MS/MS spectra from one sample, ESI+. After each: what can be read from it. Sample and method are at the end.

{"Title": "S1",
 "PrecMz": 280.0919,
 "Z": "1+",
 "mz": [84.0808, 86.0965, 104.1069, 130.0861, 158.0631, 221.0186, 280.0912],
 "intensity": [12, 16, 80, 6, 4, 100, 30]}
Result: [M+Na]+ of C8H20NO6P: Glycero-3-phosphocholine, C[N+](C)(C)CCOP(=O)([O-])OCC(O)CO. Likely class: Glycerophospholipids. Confidence 0.95. It comes off at 16 s.
Peaks: m/z 84.0808 C5H10N+; m/z 86.0965 C5H12N+; m/z 104.1069 C5H14NO+ choline; m/z 130.0861 C6H12NO2+; m/z 221.0186 C5H11NaO6P+ from *CCOP(=O)([O-])OCC(O)CO; m/z 280.0912 C8H20NNaO6P+ precursor
Structure candidates for C8H20NO6P [M+Na]+, most likely first: Glycero-3-phosphocholine, C[N+](C)(C)CCOP(=O)([O-])OCC(O)CO 0.95; not listed 0.05

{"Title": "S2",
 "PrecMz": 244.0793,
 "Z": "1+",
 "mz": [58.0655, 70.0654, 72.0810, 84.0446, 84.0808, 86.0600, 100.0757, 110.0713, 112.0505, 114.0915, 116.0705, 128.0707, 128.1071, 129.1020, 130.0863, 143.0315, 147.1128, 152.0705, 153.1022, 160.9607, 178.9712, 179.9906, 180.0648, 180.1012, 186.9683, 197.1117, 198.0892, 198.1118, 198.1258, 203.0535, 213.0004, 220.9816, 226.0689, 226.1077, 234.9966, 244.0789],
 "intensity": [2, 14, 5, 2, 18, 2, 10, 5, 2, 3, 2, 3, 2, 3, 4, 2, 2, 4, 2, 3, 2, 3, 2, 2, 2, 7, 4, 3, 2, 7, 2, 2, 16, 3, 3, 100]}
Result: Likely formula C8H15NO6 ([M+Na]+, ion C8H15NNaO6+). Likely class: Organooxygen compounds. Confidence 0.92. It comes off at 16 s.
Peaks: m/z 58.0655 C3H8N+; m/z 70.0654 C4H8N+; m/z 72.0810 C4H10N+; m/z 84.0446 C4H6NO+; m/z 84.0808 C5H10N+; m/z 86.0600 C4H8NO+; m/z 100.0757 C5H10NO+; m/z 114.0915 C6H12NO+; m/z 116.0705 C5H10NO2+; m/z 128.0707 C6H10NO2+; m/z 130.0863 C6H12NO2+; m/z 143.0315 C4H8NaO4+; m/z 152.0705 C8H10NO2+; m/z 226.0689 C8H13NNaO5+; m/z 244.0789 C8H15NNaO6+ precursor
Structure candidates for C8H15NO6 [M+Na]+, most likely first: N-acetylglucosamine, CC(=O)NC1C(O)OC(CO)C(O)C1O 0.30; N-Acetyl-D-Mannosamine, CC(=O)NC(C=O)C(O)C(O)C(O)CO 0.12; not listed 0.58

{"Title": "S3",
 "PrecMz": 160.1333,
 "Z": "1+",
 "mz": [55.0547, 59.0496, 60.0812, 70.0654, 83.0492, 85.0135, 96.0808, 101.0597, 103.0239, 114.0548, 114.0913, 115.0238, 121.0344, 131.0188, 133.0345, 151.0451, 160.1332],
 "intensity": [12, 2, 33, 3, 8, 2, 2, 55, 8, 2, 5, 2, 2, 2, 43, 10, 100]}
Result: Composition C8H18NO2+; not identified further. Confidence 1.00. It comes off at 17 s.
Peaks: m/z 55.0547 C4H7+; m/z 60.0812 C3H10N+; m/z 70.0654 C4H8N+; m/z 83.0492 C5H7O+; m/z 101.0597 C5H9O2+; m/z 114.0913 C6H12NO+; m/z 160.1332 C8H18NO2+ precursor

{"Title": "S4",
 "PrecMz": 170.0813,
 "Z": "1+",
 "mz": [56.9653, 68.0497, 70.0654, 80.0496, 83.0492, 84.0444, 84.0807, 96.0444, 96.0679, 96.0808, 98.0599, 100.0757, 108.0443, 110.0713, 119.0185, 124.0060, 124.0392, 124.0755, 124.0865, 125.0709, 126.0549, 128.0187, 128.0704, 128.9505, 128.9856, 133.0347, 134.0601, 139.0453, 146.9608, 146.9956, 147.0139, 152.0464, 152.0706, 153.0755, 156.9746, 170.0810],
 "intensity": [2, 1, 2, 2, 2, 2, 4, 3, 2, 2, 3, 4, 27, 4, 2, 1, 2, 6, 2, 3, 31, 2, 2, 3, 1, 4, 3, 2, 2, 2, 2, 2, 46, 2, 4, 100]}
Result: Composition C8H12NO3+; not identified further. Confidence 0.99. It comes off at 18 s.
Peaks: m/z 80.0496 C5H6N+; m/z 84.0444 C4H6NO+; m/z 84.0807 C5H10N+; m/z 96.0444 C5H6NO+; m/z 96.0808 C6H10N+; m/z 98.0599 C5H8NO+; m/z 100.0757 C5H10NO+; m/z 108.0443 C6H6NO+; m/z 124.0392 C6H6NO2+; m/z 124.0755 C7H10NO+; m/z 126.0549 C6H8NO2+; m/z 128.0704 C6H10NO2+; m/z 134.0601 C8H8NO+; m/z 152.0706 C8H10NO2+; m/z 170.0810 C8H12NO3+ precursor

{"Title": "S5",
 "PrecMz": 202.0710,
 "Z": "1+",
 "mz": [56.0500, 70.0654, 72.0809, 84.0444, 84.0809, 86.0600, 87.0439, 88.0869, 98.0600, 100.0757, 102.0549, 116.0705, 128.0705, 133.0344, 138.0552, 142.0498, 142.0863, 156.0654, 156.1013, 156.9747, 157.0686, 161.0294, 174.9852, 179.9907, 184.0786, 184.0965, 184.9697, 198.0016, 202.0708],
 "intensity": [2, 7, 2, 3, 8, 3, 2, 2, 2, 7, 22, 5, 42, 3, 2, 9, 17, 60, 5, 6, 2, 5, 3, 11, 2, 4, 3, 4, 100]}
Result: Composition C8H12NO5+; not identified further. Likely class: Carboxylic acids and derivatives. Confidence 0.99. It comes off at 19 s.
Peaks: m/z 70.0654 C4H8N+; m/z 84.0444 C4H6NO+; m/z 84.0809 C5H10N+; m/z 86.0600 C4H8NO+; m/z 100.0757 C5H10NO+; m/z 102.0549 C4H8NO2+; m/z 116.0705 C5H10NO2+; m/z 128.0705 C6H10NO2+; m/z 142.0498 C6H8NO3+; m/z 156.0654 C7H10NO3+; m/z 202.0708 C8H12NO5+ precursor

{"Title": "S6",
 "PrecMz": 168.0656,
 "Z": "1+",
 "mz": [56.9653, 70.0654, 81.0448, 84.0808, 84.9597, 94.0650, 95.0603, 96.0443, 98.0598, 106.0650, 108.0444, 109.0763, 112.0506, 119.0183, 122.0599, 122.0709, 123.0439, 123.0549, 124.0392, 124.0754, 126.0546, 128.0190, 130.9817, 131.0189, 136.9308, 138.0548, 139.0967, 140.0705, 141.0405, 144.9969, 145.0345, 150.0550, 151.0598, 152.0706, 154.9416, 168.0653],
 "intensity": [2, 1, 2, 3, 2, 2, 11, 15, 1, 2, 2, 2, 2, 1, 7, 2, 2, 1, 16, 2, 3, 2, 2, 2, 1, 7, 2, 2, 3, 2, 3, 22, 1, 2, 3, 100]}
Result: Composition C8H10NO3+; not identified further. Confidence 1.00. It comes off at 19 s.
Peaks: m/z 70.0654 C4H8N+; m/z 84.0808 C5H10N+; m/z 94.0650 C6H8N+; m/z 96.0443 C5H6NO+; m/z 98.0598 C5H8NO+; m/z 106.0650 C7H8N+; m/z 108.0444 C6H6NO+; m/z 122.0599 C7H8NO+; m/z 123.0439 C7H7O2+; m/z 124.0392 C6H6NO2+; m/z 124.0754 C7H10NO+; m/z 126.0546 C6H8NO2+; m/z 138.0548 C7H8NO2+; m/z 140.0705 C7H10NO2+; m/z 150.0550 C8H8NO2+; m/z 168.0653 C8H10NO3+ precursor

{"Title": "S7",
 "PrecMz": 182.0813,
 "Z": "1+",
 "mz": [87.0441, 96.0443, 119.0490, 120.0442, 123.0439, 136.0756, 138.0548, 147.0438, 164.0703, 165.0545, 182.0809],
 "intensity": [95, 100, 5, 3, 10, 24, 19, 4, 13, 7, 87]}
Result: Composition C9H12NO3+; not identified further. Confidence 1.00. It comes off at 20 s.
Peaks: m/z 87.0441 C4H7O2+; m/z 96.0443 C5H6NO+; m/z 119.0490 C8H7O+; m/z 123.0439 C7H7O2+; m/z 136.0756 C8H10NO+; m/z 138.0548 C7H8NO2+; m/z 147.0438 C9H7O2+; m/z 164.0703 C9H10NO2+; m/z 165.0545 C9H9O3+; m/z 182.0809 C9H12NO3+ precursor

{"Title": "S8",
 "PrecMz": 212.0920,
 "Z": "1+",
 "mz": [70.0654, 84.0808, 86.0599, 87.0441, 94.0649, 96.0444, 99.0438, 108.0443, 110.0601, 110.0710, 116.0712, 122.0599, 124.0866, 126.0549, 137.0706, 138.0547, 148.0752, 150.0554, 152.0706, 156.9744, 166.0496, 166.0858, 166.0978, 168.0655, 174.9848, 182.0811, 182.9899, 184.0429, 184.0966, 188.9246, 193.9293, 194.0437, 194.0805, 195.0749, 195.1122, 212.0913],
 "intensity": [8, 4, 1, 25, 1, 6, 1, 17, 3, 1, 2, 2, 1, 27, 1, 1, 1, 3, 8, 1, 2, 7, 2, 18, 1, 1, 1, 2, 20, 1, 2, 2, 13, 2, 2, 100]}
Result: Composition C10H14NO4+; not identified further. Confidence 0.99. It comes off at 20 s.
Peaks: m/z 70.0654 C4H8N+; m/z 84.0808 C5H10N+; m/z 86.0599 C4H8NO+; m/z 87.0441 C4H7O2+; m/z 96.0444 C5H6NO+; m/z 99.0438 C5H7O2+; m/z 108.0443 C6H6NO+; m/z 110.0601 C6H8NO+; m/z 116.0712 C5H10NO2+; m/z 122.0599 C7H8NO+; m/z 126.0549 C6H8NO2+; m/z 138.0547 C7H8NO2+; m/z 148.0752 C9H10NO+; m/z 150.0554 C8H8NO2+; m/z 152.0706 C8H10NO2+; m/z 166.0496 C8H8NO3+; m/z 166.0858 C9H12NO2+; m/z 168.0655 C8H10NO3+; m/z 182.0811 C9H12NO3+; m/z 184.0966 C9H14NO3+; m/z 194.0805 C10H12NO3+; m/z 212.0913 C10H14NO4+ precursor
Structure candidates for C10H13NO4 [M+H]+, most likely first: 4-[2-formyl-5-(hydroxymethyl)pyrrol-1-yl]butanoic acid, O=Cc1ccc(CO)n1CCCC(=O)O 0.15; 4-[5-hydroxy-2-(hydroxymethyl)pyridin-1-ium-1-yl]butanoate, O=C([O-])CCC[n+]1cc(O)ccc1CO 0.08; 4-(3-hydroxy-2-methyl-4-oxo-1-pyridinyl)butanoic acid, Cc1c(O)c(=O)ccn1CCCC(=O)O 0.03; not listed 0.74

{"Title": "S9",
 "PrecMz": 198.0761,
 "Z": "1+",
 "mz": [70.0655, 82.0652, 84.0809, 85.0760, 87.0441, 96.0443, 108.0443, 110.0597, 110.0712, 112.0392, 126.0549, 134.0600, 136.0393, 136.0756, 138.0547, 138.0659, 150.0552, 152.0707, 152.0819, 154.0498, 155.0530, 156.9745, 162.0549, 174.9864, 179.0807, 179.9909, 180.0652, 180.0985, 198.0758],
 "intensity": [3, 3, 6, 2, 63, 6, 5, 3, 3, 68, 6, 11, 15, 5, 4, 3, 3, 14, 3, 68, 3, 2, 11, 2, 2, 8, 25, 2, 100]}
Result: Composition C9H12NO4+; not identified further. Confidence 0.99. It comes off at 21 s.
Peaks: m/z 70.0655 C4H8N+; m/z 82.0652 C5H8N+; m/z 84.0809 C5H10N+; m/z 87.0441 C4H7O2+; m/z 96.0443 C5H6NO+; m/z 108.0443 C6H6NO+; m/z 110.0597 C6H8NO+; m/z 112.0392 C5H6NO2+; m/z 126.0549 C6H8NO2+; m/z 134.0600 C8H8NO+; m/z 136.0393 C7H6NO2+; m/z 136.0756 C8H10NO+; m/z 138.0547 C7H8NO2+; m/z 152.0707 C8H10NO2+; m/z 154.0498 C7H8NO3+; m/z 162.0549 C9H8NO2+; m/z 180.0652 C9H10NO3+; m/z 198.0758 C9H12NO4+ precursor
Structure candidates for C9H11NO4 [M+H]+, most likely first: CC(O)C1C(=O)N2C(C(=O)O)=CCC12 0.37; not listed 0.63

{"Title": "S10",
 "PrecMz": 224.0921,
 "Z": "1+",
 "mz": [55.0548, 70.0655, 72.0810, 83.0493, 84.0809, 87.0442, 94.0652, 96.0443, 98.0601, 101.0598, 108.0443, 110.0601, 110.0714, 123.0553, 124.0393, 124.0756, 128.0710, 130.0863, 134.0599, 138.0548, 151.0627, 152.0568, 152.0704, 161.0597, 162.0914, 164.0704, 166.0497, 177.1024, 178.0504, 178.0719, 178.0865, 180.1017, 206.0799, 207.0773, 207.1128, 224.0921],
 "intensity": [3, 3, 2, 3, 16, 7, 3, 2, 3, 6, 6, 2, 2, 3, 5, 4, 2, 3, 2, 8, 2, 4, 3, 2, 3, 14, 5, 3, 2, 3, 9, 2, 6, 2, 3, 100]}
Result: Composition C11H14NO4+; not identified further. Confidence 0.97. It comes off at 21 s.
Peaks: m/z 55.0548 C4H7+; m/z 70.0655 C4H8N+; m/z 72.0810 C4H10N+; m/z 83.0493 C5H7O+; m/z 84.0809 C5H10N+; m/z 87.0442 C4H7O2+; m/z 94.0652 C6H8N+; m/z 96.0443 C5H6NO+; m/z 98.0601 C5H8NO+; m/z 101.0598 C5H9O2+; m/z 108.0443 C6H6NO+; m/z 110.0601 C6H8NO+; m/z 124.0393 C6H6NO2+; m/z 124.0756 C7H10NO+; m/z 128.0710 C6H10NO2+; m/z 134.0599 C8H8NO+; m/z 138.0548 C7H8NO2+; m/z 151.0627 C8H9NO2+•; m/z 152.0704 C8H10NO2+; m/z 161.0597 C10H9O2+; m/z 162.0914 C10H12NO+; m/z 164.0704 C9H10NO2+; m/z 166.0497 C8H8NO3+; m/z 178.0504 C9H8NO3+; m/z 178.0865 C10H12NO2+; m/z 180.1017 C10H14NO2+; m/z 224.0921 C11H14NO4+ precursor

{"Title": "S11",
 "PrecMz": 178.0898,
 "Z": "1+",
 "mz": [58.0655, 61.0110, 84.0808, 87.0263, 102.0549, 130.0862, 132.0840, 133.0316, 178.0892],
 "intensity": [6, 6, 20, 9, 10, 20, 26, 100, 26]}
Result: Composition C7H16NO2S+; not identified further. Likely class: Carboxylic acids and derivatives. Confidence 1.00. It comes off at 22 s.
Peaks: m/z 58.0655 C3H8N+; m/z 61.0110 C2H5S+; m/z 84.0808 C5H10N+; m/z 87.0263 C4H7S+; m/z 102.0549 C4H8NO2+; m/z 130.0862 C6H12NO2+; m/z 132.0840 C6H14NS+; m/z 133.0316 C5H9O2S+; m/z 178.0892 C7H16NO2S+ precursor

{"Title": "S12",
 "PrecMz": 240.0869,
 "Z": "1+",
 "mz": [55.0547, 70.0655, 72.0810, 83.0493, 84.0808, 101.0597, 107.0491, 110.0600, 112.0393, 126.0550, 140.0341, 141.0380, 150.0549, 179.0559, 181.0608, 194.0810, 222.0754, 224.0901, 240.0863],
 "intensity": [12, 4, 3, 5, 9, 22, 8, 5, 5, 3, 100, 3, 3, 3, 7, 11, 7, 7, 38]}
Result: Likely formula C11H13NO5 ([M+H]+, ion C11H14NO5+). Confidence 0.96. It comes off at 22 s.
Peaks: m/z 55.0547 C4H7+; m/z 70.0655 C4H8N+; m/z 83.0493 C5H7O+; m/z 84.0808 C5H10N+; m/z 101.0597 C5H9O2+; m/z 107.0491 C7H7O+; m/z 110.0600 C6H8NO+; m/z 112.0393 C5H6NO2+; m/z 140.0341 C6H6NO3+; m/z 194.0810 C10H12NO3+; m/z 222.0754 C11H12NO4+; m/z 240.0863 C11H14NO5+ precursor

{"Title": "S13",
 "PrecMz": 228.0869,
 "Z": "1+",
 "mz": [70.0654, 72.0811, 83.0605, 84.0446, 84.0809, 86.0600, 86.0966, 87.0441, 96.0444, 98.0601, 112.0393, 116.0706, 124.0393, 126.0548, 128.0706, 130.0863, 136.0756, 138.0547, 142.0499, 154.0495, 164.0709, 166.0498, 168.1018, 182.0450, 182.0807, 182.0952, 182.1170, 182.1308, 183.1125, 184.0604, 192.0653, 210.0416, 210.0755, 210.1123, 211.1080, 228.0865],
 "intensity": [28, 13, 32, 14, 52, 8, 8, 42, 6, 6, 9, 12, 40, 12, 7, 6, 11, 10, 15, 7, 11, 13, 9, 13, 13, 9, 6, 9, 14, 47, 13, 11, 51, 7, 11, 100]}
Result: Likely formula C10H13NO5 ([M+H]+, ion C10H14NO5+). Confidence 0.76. It comes off at 23 s.
Peaks: m/z 70.0654 C4H8N+; m/z 72.0811 C4H10N+; m/z 84.0446 C4H6NO+; m/z 84.0809 C5H10N+; m/z 86.0600 C4H8NO+; m/z 87.0441 C4H7O2+; m/z 96.0444 C5H6NO+; m/z 98.0601 C5H8NO+; m/z 112.0393 C5H6NO2+; m/z 116.0706 C5H10NO2+; m/z 124.0393 C6H6NO2+; m/z 126.0548 C6H8NO2+; m/z 128.0706 C6H10NO2+; m/z 130.0863 C6H12NO2+; m/z 136.0756 C8H10NO+; m/z 138.0547 C7H8NO2+; m/z 142.0499 C6H8NO3+; m/z 154.0495 C7H8NO3+; m/z 164.0709 C9H10NO2+; m/z 166.0498 C8H8NO3+; m/z 182.0450 C8H8NO4+; m/z 182.0807 C9H12NO3+; m/z 184.0604 C8H10NO4+; m/z 192.0653 C10H10NO3+; m/z 210.0755 C10H12NO4+; m/z 228.0865 C10H14NO5+ precursor

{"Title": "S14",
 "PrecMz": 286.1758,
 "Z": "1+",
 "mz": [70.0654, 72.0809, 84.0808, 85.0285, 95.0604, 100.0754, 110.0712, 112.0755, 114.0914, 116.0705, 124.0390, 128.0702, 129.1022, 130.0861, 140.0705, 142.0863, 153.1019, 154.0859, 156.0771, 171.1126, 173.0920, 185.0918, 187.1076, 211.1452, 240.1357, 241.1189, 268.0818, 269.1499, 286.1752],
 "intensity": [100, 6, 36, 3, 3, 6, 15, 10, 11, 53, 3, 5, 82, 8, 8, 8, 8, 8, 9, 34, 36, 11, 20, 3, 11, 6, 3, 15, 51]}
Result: Likely formula C13H23N3O4 ([M+H]+, ion C13H24N3O4+). Confidence 0.96. It comes off at 23 s.
Peaks: m/z 70.0654 C4H8N+; m/z 72.0809 C4H10N+; m/z 84.0808 C5H10N+; m/z 100.0754 C5H10NO+; m/z 110.0712 C5H8N3+; m/z 112.0755 C6H10NO+; m/z 114.0914 C6H12NO+; m/z 116.0705 C5H10NO2+; m/z 128.0702 C6H10NO2+; m/z 129.1022 C6H13N2O+; m/z 130.0861 C6H12NO2+; m/z 140.0705 C7H10NO2+; m/z 142.0863 C7H12NO2+; m/z 153.1019 C8H13N2O+; m/z 154.0859 C8H12NO2+; m/z 156.0771 C6H10N3O2+; m/z 171.1126 C8H15N2O2+; m/z 173.0920 C7H13N2O3+; m/z 185.0918 C8H13N2O3+; m/z 187.1076 C8H15N2O3+; m/z 241.1189 C11H17N2O4+; m/z 269.1499 C13H21N2O4+; m/z 286.1752 C13H24N3O4+ precursor
Structure candidates for C13H23N3O4 [M+H]+, most likely first: NCCCCCC(=O)NCC(=O)N1CCCC1C(=O)O 0.17; CC(=O)NC(CCCCN)C(=O)N1CCCC1C(=O)O (in silico) 0.07; not listed 0.76

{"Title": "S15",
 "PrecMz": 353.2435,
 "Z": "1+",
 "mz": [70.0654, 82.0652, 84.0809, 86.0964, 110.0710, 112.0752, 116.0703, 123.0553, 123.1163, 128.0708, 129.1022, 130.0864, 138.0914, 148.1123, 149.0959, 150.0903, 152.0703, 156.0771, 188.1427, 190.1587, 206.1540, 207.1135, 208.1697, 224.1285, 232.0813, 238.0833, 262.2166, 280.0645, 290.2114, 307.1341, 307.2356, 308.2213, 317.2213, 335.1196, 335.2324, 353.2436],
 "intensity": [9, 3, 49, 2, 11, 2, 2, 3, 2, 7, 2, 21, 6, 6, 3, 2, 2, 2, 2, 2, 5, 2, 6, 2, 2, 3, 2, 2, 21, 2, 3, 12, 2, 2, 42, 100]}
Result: Likely formula C19H32N2O4 ([M+H]+, ion C19H33N2O4+). Confidence 0.79. It comes off at 24 s.
Peaks: m/z 70.0654 C4H8N+; m/z 82.0652 C5H8N+; m/z 84.0809 C5H10N+; m/z 116.0703 C5H10NO2+; m/z 123.0553 C6H7N2O+; m/z 128.0708 C6H10NO2+; m/z 130.0864 C6H12NO2+; m/z 138.0914 C8H12NO+; m/z 148.1123 C10H14N+; m/z 149.0959 C10H13O+; m/z 188.1427 C13H18N+; m/z 206.1540 C13H20NO+; m/z 208.1697 C13H22NO+; m/z 224.1285 C12H18NO3+; m/z 290.2114 C18H28NO2+; m/z 308.2213 C18H30NO3+; m/z 317.2213 C19H29N2O2+; m/z 335.2324 C19H31N2O3+; m/z 353.2436 C19H33N2O4+ precursor

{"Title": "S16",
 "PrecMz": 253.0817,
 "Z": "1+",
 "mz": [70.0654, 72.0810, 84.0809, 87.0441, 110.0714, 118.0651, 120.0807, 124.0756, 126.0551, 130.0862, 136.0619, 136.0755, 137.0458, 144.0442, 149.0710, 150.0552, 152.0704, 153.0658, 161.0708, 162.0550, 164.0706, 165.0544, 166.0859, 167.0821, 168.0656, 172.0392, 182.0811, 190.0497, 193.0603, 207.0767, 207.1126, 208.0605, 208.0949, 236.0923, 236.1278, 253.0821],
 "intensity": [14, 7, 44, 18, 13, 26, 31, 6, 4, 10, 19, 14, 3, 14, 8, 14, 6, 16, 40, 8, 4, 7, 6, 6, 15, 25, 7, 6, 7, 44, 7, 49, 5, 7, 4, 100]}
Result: Likely formula C11H12N2O5 ([M+H]+, ion C11H13N2O5+). Confidence 0.83. It comes off at 25 s.
Peaks: m/z 70.0654 C4H8N+; m/z 84.0809 C5H10N+; m/z 87.0441 C4H7O2+; m/z 118.0651 C8H8N+; m/z 120.0807 C8H10N+; m/z 124.0756 C7H10NO+; m/z 126.0551 C6H8NO2+; m/z 136.0755 C8H10NO+; m/z 144.0442 C9H6NO+; m/z 149.0710 C8H9N2O+; m/z 150.0552 C8H8NO2+; m/z 152.0704 C8H10NO2+; m/z 153.0658 C7H9N2O2+; m/z 161.0708 C9H9N2O+; m/z 162.0550 C9H8NO2+; m/z 164.0706 C9H10NO2+; m/z 165.0544 C9H9O3+; m/z 166.0859 C9H12NO2+; m/z 167.0821 C8H11N2O2+; m/z 168.0656 C8H10NO3+; m/z 172.0392 C10H6NO2+; m/z 182.0811 C9H12NO3+; m/z 190.0497 C10H8NO3+; m/z 193.0603 C9H9N2O3+; m/z 207.0767 C10H11N2O3+; m/z 208.0605 C10H10NO4+; m/z 253.0821 C11H13N2O5+ precursor
Structure candidates for C11H12N2O5 [M+H]+, most likely first: 2-[(2-aminobenzoyl)amino]butanedioic acid, Nc1ccccc1C(=O)NC(CC(=O)O)C(=O)O 0.10; not listed 0.90

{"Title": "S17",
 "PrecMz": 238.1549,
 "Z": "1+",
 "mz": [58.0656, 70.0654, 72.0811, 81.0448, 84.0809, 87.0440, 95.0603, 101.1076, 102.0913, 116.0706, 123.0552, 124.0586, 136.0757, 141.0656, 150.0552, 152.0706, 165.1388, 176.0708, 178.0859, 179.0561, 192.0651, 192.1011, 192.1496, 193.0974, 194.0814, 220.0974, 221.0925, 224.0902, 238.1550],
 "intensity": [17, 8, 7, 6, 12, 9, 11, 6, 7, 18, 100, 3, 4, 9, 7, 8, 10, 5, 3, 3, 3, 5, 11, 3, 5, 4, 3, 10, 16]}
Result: Composition C12H20N3O2+; not identified further. Confidence 0.92. It comes off at 25 s.
Peaks: m/z 58.0656 C3H8N+; m/z 70.0654 C4H8N+; m/z 72.0811 C4H10N+; m/z 81.0448 C4H5N2+; m/z 84.0809 C5H10N+; m/z 87.0440 C4H7O2+; m/z 95.0603 C5H7N2+; m/z 101.1076 C5H13N2+; m/z 102.0913 C5H12NO+; m/z 116.0706 C5H10NO2+; m/z 123.0552 C6H7N2O+; m/z 136.0757 C8H10NO+; m/z 141.0656 C6H9N2O2+; m/z 150.0552 C8H8NO2+; m/z 152.0706 C8H10NO2+; m/z 165.1388 C10H17N2+; m/z 192.1011 C11H14NO2+; m/z 192.1496 C11H18N3+; m/z 238.1550 C12H20N3O2+ precursor

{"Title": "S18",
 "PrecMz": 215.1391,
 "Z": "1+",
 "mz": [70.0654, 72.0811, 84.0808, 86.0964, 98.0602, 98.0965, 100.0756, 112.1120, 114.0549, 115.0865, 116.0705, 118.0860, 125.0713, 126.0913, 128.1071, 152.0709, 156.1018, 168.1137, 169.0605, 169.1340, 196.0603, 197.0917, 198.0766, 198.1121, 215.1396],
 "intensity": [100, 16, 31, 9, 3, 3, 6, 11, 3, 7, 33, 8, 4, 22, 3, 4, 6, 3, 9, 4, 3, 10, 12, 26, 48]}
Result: Likely formula C10H18N2O3 ([M+H]+, ion C10H19N2O3+). Likely class: Carboxylic acids and derivatives. Confidence 0.94. It comes off at 25 s.
Peaks: m/z 70.0654 C4H8N+; m/z 72.0811 C4H10N+; m/z 84.0808 C5H10N+; m/z 86.0964 C5H12N+; m/z 100.0756 C5H10NO+; m/z 112.1120 C7H14N+; m/z 115.0865 C5H11N2O+; m/z 116.0705 C5H10NO2+; m/z 118.0860 C5H12NO2+; m/z 126.0913 C7H12NO+; m/z 156.1018 C8H14NO2+; m/z 169.1340 C9H17N2O+; m/z 198.1121 C10H16NO3+; m/z 215.1396 C10H19N2O3+ precursor
Structure candidates for C10H18N2O3 [M+H]+, most likely first: 1-(5-aminopentanoyl)pyrrolidine-2-carboxylic acid, NCCCCC(=O)N1CCCC1C(=O)O (in silico) 0.19; not listed 0.81

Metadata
Organism: Mus musculus
MS platform: Q Exactive
Method: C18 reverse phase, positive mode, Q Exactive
Extract: methanol-water (1:1)
Time: pre sleep deprivation
Treatment: MV
Material: stool
Latitude and longitude as deposited: 42.06 N, 87.67 W
Sleep: ad libitum
Strain: C57BL/6N
Dataset: ONR Primary - Stool
Repository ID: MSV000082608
